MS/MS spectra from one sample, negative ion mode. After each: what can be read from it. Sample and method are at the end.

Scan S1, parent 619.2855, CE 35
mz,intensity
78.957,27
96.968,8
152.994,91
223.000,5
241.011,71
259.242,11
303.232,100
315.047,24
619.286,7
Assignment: Fragments are those of a lysophosphatidylinositol. Mass fits LPI 20:4, C29H49O12P, as [M-H]-. RT = 104 s.
Peak assignments: 78.957 = O3P-; 96.968 = H2O4P-; 223.000 = C6H8O7P-; 241.011 = C6H10O8P-; 259.242 = C19H31-; 303.232 = C20H31O2-; 619.286 = precursor

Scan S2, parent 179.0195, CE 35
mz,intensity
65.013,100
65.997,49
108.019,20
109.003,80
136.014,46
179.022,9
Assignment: Formula only (level 4): ion C6H3N4O3-; adduct uncertain. RT = 29 s.
Peak assignments: 65.013 = C3HN2-; 65.997 = C3NO-; 108.019 = C4H2N3O- (loss of C2HNO2); 109.003 = C4HN2O2- (loss of C2H2N2O); 179.022 = precursor

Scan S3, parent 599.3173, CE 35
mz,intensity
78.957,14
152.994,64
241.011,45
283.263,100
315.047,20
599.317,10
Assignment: Lipid: LPI 18:0 (C27H53O12P, [M-H]-). RT = 104 s.
Peak assignments: 78.957 = O3P-; 241.011 = C6H10O8P-; 283.263 = C18H35O2-; 599.317 = precursor

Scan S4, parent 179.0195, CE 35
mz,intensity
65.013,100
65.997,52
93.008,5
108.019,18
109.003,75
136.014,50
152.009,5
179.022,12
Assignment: Precursor ion composition C6H3N4O3-; no structure assigned. RT = 101 s.
Peak assignments: 65.013 = C3HN2-; 65.997 = C3NO-; 93.008 = C4HN2O- (loss of C2H2N2O2); 108.019 = C4H2N3O- (loss of C2HNO2); 109.003 = C4HN2O2- (loss of C2H2N2O); 179.022 = precursor

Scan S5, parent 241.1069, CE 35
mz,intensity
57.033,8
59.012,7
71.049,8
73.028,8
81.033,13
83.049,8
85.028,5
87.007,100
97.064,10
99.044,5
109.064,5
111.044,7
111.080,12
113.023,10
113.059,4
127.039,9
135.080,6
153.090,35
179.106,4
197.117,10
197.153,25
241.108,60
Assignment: Ion formula C12H17O5-; adduct and structure open. (p = 0.99). RT = 114 s.
Peak assignments: 57.033 = C3H5O-; 59.012 = C2H3O2-; 71.049 = C4H7O-; 73.028 = C3H5O2-; 81.033 = C5H5O-; 83.049 = C5H7O-; 85.028 = C4H5O2-; 87.007 = C3H3O3-; 97.064 = C6H9O-; 99.044 = C5H7O2-; 109.064 = C7H9O-; 111.044 = C6H7O2-; 111.080 = C7H11O-; 113.023 = C5H5O3-; 113.059 = C6H9O2-; 127.039 = C6H7O3-; 179.106 = C11H15O2- (loss of CH2O3); 197.117 = C11H17O3- (loss of CO2); 241.108 = precursor

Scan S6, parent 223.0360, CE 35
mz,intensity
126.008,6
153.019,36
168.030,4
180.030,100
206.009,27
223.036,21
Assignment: C9H7N2O5- fits the precursor and fragments; [M-H]- of C9H8N2O5. Structure not assigned. RT = 8 s.
Peak assignments: 153.019 = C7H5O4- (loss of C2H2N2O); 168.030 = C7H6NO4- (loss of C2HNO); 180.030 = C8H6NO4- (loss of HNCO); 223.036 = precursor

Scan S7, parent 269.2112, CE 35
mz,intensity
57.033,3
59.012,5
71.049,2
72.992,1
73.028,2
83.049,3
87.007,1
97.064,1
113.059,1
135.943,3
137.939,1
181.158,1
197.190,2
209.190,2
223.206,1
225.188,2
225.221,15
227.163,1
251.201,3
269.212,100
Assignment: Ion formula C16H29O3-; adduct and structure open. Likely class: Fatty Acyls. (p = 1.00). RT = 99 s.
Peak assignments: 57.033 = C3H5O-; 59.012 = C2H3O2-; 71.049 = C4H7O-; 72.992 = C2HO3-; 73.028 = C3H5O2-; 83.049 = C5H7O-; 87.007 = C3H3O3-; 97.064 = C6H9O-; 113.059 = C6H9O2-; 197.190 = C13H25O- (loss of C3H4O2); 209.190 = C14H25O- (loss of C2H4O2); 223.206 = C15H27O- (loss of CH2O2); 225.188 = C14H25O2- (loss of C2H4O); 225.221 = C15H29O- (loss of CO2); 227.163 = C13H23O3- (loss of C3H6); 251.201 = C16H27O2- (loss of H2O); 269.212 = precursor

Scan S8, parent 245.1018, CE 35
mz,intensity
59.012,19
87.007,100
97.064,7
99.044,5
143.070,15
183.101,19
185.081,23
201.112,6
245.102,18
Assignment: Ion formula C11H17O6-; adduct and structure open. (p = 1.00). RT = 121 s.
Peak assignments: 59.012 = C2H3O2-; 87.007 = C3H3O3-; 97.064 = C6H9O-; 99.044 = C5H7O2-; 143.070 = C7H11O3-; 183.101 = C10H15O3- (loss of CH2O3); 185.081 = C9H13O4- (loss of C2H4O2); 201.112 = C10H17O4- (loss of CO2); 245.102 = precursor

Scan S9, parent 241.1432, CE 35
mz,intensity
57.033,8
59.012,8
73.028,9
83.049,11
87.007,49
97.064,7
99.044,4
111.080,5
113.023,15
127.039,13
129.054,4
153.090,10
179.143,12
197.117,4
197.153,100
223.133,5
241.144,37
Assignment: Ion formula C13H21O4-; adduct and structure open. (p = 0.94). RT = 109 s.
Peak assignments: 57.033 = C3H5O-; 59.012 = C2H3O2-; 73.028 = C3H5O2-; 83.049 = C5H7O-; 87.007 = C3H3O3-; 97.064 = C6H9O-; 99.044 = C5H7O2-; 111.080 = C7H11O-; 113.023 = C5H5O3-; 127.039 = C6H7O3-; 129.054 = C6H9O3-; 179.143 = C12H19O- (loss of CH2O3); 197.117 = C11H17O3- (loss of C2H4O); 197.153 = C12H21O2- (loss of CO2); 223.133 = C13H19O3- (loss of H2O); 241.144 = precursor

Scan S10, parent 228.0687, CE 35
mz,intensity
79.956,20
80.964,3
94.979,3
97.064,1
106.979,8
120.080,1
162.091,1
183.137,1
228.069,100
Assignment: Likely formula C10H15NO3S ([M-H]-, ion C10H14NO3S-). (p = 0.97). RT = 112 s.
Structure candidates for C10H15NO3S [M-H]-, most likely first: Cc1cccc(C)c1NCCS(=O)(=O)O (in silico) (12%); Cc1cccc(NCCS(=O)(=O)O)c1C (in silico) (6%); 2-(2-phenylethylamino)ethanesulfonic acid, O=S(=O)(O)CCNCCc1ccccc1 (3%); something else (79%)
Peak assignments: 80.964 = HO3S-; 94.979 = CH3O3S-; 97.064 = C6H9O-; 106.979 = C2H3O3S-; 162.091 = C10H12NO- (loss of H2O2S); 228.069 = precursor

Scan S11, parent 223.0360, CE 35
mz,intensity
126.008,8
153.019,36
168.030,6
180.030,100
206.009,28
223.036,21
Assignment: Ion C9H7N2O5-; neutral C9H8N2O5, RDBE 7; structure open. RT = 31 s.
Peak assignments: 153.019 = C7H5O4- (loss of C2H2N2O); 168.030 = C7H6NO4- (loss of C2HNO); 180.030 = C8H6NO4- (loss of HNCO); 223.036 = precursor

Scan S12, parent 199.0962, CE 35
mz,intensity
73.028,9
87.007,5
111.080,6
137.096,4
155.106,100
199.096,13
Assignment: Ion formula C10H15O4-; adduct and structure open. (p = 1.00). RT = 119 s.
Peak assignments: 73.028 = C3H5O2-; 87.007 = C3H3O3-; 111.080 = C7H11O- (loss of C3H4O3); 137.096 = C9H13O- (loss of CH2O3); 155.106 = C9H15O2- (loss of CO2); 199.096 = precursor

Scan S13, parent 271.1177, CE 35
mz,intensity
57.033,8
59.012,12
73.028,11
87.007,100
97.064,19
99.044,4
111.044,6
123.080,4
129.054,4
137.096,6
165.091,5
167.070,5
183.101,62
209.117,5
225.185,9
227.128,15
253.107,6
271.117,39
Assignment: Ion formula C13H19O6-; adduct and structure open. (p = 0.97). RT = 109 s.
Peak assignments: 57.033 = C3H5O-; 59.012 = C2H3O2-; 73.028 = C3H5O2-; 87.007 = C3H3O3-; 97.064 = C6H9O-; 99.044 = C5H7O2-; 111.044 = C6H7O2-; 123.080 = C8H11O-; 129.054 = C6H9O3-; 165.091 = C10H13O2-; 167.070 = C9H11O3-; 183.101 = C10H15O3- (loss of C3H4O3); 209.117 = C12H17O3- (loss of CH2O3); 227.128 = C12H19O4- (loss of CO2); 253.107 = C13H17O5- (loss of H2O); 271.117 = precursor

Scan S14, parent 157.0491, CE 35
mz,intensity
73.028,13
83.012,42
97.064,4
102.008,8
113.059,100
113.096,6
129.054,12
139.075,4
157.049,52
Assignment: Precursor ion composition C7H9O4-; no structure assigned. RT = 123 s.
Peak assignments: 73.028 = C3H5O2- (loss of C4H4O2); 83.012 = C4H3O2- (loss of C3H6O2); 113.059 = C6H9O2- (loss of CO2); 129.054 = C6H9O3- (loss of CO); 157.049 = precursor

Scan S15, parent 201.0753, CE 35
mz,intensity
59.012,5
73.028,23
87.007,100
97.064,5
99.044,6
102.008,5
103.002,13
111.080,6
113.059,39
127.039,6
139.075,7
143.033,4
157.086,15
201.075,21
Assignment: Ion formula probably C9H13O5-. (p = 0.85). RT = 141 s.
Peak assignments: 59.012 = C2H3O2-; 73.028 = C3H5O2-; 87.007 = C3H3O3-; 97.064 = C6H9O-; 99.044 = C5H7O2-; 103.002 = C3H3O4- (loss of C6H10O); 111.080 = C7H11O- (loss of C2H2O4); 113.059 = C6H9O2- (loss of C3H4O3); 127.039 = C6H7O3- (loss of C3H6O2); 139.075 = C8H11O2- (loss of CH2O3); 143.033 = C6H7O4- (loss of C3H6O); 157.086 = C8H13O3- (loss of CO2); 201.075 = precursor

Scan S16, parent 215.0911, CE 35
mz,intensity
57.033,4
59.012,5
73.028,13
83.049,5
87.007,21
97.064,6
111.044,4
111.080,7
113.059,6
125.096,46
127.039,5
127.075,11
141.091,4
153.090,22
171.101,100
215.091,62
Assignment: Ion formula C10H15O5-; adduct and structure open. (p = 0.96). RT = 139 s.
Peak assignments: 57.033 = C3H5O-; 59.012 = C2H3O2-; 73.028 = C3H5O2-; 83.049 = C5H7O-; 87.007 = C3H3O3-; 97.064 = C6H9O-; 111.044 = C6H7O2-; 111.080 = C7H11O-; 113.059 = C6H9O2-; 125.096 = C8H13O- (loss of C2H2O4); 127.039 = C6H7O3- (loss of C4H8O2); 127.075 = C7H11O2- (loss of C3H4O3); 141.091 = C8H13O2- (loss of C2H2O3); 171.101 = C9H15O3- (loss of CO2); 215.091 = precursor

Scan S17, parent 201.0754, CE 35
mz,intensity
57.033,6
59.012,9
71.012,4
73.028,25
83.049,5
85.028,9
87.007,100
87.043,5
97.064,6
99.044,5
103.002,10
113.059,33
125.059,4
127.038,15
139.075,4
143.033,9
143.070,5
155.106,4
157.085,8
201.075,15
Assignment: Ion formula probably C9H13O5-. (p = 0.85). RT = 118 s.
Peak assignments: 57.033 = C3H5O-; 59.012 = C2H3O2-; 71.012 = C3H3O2-; 73.028 = C3H5O2-; 83.049 = C5H7O-; 85.028 = C4H5O2-; 87.007 = C3H3O3-; 87.043 = C4H7O2-; 97.064 = C6H9O-; 99.044 = C5H7O2-; 103.002 = C3H3O4- (loss of C6H10O); 113.059 = C6H9O2- (loss of C3H4O3); 125.059 = C7H9O2- (loss of C2H4O3); 127.038 = C6H7O3- (loss of C3H6O2); 201.075 = precursor

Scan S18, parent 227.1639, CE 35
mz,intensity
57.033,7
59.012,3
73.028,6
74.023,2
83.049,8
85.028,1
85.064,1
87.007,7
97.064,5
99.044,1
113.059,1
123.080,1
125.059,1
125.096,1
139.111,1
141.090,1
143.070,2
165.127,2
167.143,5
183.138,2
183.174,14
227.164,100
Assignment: Formula only (level 4): ion C13H23O3-; adduct uncertain. RT = 106 s.
Peak assignments: 57.033 = C3H5O-; 59.012 = C2H3O2-; 73.028 = C3H5O2-; 83.049 = C5H7O-; 85.064 = C5H9O-; 87.007 = C3H3O3-; 97.064 = C6H9O-; 99.044 = C5H7O2-; 125.059 = C7H9O2-; 125.096 = C8H13O-; 143.070 = C7H11O3- (loss of C6H12); 167.143 = C11H19O- (loss of C2H4O2); 183.138 = C11H19O2- (loss of C2H4O); 183.174 = C12H23O- (loss of CO2); 227.164 = precursor

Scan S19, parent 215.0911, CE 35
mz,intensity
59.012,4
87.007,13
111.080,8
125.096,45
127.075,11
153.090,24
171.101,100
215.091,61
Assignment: Likely formula C10H16O5 ([M-H]-, ion C10H15O5-). (p = 0.94). RT = 118 s.
Peak assignments: 59.012 = C2H3O2-; 87.007 = C3H3O3-; 111.080 = C7H11O-; 125.096 = C8H13O- (loss of C2H2O4); 127.075 = C7H11O2- (loss of C3H4O3); 171.101 = C9H15O3- (loss of CO2); 215.091 = precursor

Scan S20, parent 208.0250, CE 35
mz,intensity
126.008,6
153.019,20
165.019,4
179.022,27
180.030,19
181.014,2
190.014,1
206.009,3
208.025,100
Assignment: Formula only (level 4): C9H7NO5, [M-H]-. RT = 4 s.
Peak assignments: 153.019 = C7H5O4- (loss of C2HNO); 165.019 = C8H5O4- (loss of HNCO); 180.030 = C8H6NO4- (loss of CO); 181.014 = C8H5O5- (loss of HCN); 208.025 = precursor

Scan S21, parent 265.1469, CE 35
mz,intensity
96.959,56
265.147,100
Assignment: Dodecyl sulfate, CCCCCCCCCCCCOS(=O)(=O)O or a close isomer (C12H26O4S, [M-H]-). Likely class: Organic sulfuric acids and derivatives. (p = 0.91). RT = 94 s.
Structure candidates for C12H26O4S [M-H]-, most likely first: Dodecyl sulfate, CCCCCCCCCCCCOS(=O)(=O)O (91%); something else (9%)
Peak assignments: 96.959 = HO4S-; 265.147 = precursor

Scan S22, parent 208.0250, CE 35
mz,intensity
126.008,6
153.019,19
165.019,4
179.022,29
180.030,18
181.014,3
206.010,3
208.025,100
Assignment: Ion C9H6NO5-; neutral C9H7NO5, RDBE 7; structure open. RT = 28 s.
Peak assignments: 153.019 = C7H5O4- (loss of C2HNO); 165.019 = C8H5O4- (loss of HNCO); 180.030 = C8H6NO4- (loss of CO); 181.014 = C8H5O5- (loss of HCN); 208.025 = precursor

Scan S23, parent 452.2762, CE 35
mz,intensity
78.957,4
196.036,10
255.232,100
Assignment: Fragments are those of a lysophosphatidylethanolamine. Mass fits LPE 16:0, C21H44NO7P, as [M-H]-. Branching and the place of the chain on the backbone are not determined. RT = 108 s.
Peak assignments: 78.957 = O3P-; 196.036 = C5H11NO5P-; 255.232 = C16H31O2-

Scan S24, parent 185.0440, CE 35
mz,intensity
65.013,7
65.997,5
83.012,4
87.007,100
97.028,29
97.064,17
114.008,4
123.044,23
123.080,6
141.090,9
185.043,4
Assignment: Ion formula C8H9O5-; adduct and structure open. (p = 0.97). RT = 136 s.
Peak assignments: 83.012 = C4H3O2-; 87.007 = C3H3O3- (loss of C5H6O2); 97.028 = C5H5O2- (loss of C3H4O3); 97.064 = C6H9O- (loss of C2O4); 123.044 = C7H7O2- (loss of CH2O3)

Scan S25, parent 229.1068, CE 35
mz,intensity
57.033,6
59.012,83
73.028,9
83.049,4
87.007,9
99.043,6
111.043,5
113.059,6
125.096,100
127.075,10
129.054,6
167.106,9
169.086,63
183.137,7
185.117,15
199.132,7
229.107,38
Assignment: Ion formula C11H17O5-; adduct and structure open. (p = 0.99). RT = 116 s.
Peak assignments: 57.033 = C3H5O-; 59.012 = C2H3O2-; 73.028 = C3H5O2-; 83.049 = C5H7O-; 87.007 = C3H3O3-; 99.043 = C5H7O2-; 113.059 = C6H9O2-; 125.096 = C8H13O-; 127.075 = C7H11O2-; 167.106 = C10H15O2- (loss of CH2O3); 169.086 = C9H13O3- (loss of C2H4O2); 185.117 = C10H17O3- (loss of CO2); 229.107 = precursor
